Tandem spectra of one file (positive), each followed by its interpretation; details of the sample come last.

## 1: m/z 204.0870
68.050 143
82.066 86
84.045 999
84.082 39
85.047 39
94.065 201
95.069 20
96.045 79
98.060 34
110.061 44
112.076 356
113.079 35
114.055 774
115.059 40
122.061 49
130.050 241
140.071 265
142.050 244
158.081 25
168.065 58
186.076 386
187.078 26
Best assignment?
Ion formula C8H14NO5+; adduct and structure open. Class: Carboxylic acids and derivatives. It comes off at 0.3 min.

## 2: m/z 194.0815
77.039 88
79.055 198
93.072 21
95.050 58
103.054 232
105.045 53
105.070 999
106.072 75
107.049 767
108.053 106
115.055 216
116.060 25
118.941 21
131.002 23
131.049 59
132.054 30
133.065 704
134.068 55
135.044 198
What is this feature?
Main product ions: 133.065 C9H9O+, 107.049 C7H7O+, 105.070 C8H9+, 103.054 C8H7+. Tentative composition C10H12NO3+. It comes off at 1.4 min.

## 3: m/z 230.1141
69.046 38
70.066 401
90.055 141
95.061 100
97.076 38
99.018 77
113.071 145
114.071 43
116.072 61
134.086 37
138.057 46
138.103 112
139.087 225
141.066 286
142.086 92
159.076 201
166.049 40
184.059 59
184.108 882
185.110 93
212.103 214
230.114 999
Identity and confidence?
Peaks explained: 184.108 C8H14N3O2+, 141.066 C6H9N2O2+, 70.066 C4H8N+. Ion C9H16N3O4+, likely [M+H]+ of C9H15N3O4; structure open. Class: Carboxylic acids and derivatives. It comes off at 0.4 min.

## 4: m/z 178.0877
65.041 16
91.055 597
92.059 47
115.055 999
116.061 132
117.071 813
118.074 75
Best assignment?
Ion formula C10H12NO2+; adduct and structure open. It comes off at 3.6 min.

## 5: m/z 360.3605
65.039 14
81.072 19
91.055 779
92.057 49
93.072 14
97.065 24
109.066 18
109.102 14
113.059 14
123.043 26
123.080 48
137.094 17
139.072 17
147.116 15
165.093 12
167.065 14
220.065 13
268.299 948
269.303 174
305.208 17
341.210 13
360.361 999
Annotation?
[M]+ of C25H46N: Cetalkonium, CCCCCCCCCCCCCCCC[N+](C)(C)Cc1ccccc1, or an isomer much like it. Class: Benzene and substituted derivatives. It comes off at 8.4 min.
Candidates for C25H46N [M]+, with the chance of each: 96% Cetalkonium, CCCCCCCCCCCCCCCC[N+](C)(C)Cc1ccccc1; 4% other

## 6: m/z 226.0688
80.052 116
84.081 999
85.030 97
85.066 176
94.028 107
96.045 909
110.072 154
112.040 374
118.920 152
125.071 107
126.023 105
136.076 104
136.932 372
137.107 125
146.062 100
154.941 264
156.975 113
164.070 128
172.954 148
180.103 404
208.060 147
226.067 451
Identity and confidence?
Ion C8H13NNaO5+, likely [M+Na]+ of C8H13NO5; structure open. Class: Carboxylic acids and derivatives. Another ion of the same compound would help confirm this. It comes off at 0.3 min.

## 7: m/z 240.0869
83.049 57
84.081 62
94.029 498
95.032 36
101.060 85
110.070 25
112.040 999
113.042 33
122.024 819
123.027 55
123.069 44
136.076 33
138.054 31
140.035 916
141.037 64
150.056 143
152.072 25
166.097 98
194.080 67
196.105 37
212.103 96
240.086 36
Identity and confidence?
Ion C11H14NO5+, likely [M+H]+ of C11H13NO5; structure open. Class: Pyridines and derivatives. It comes off at 0.3 min.

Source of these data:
Source: Homo sapiens
Acquired on: maXis
This injection: method: C18 RP-UHPLC, positive ESI, Bruker maXis Impact HD; extract: 90% ethanol, resuspended in 50% methanol; material: feces (swab extract)
Data set: feeding study
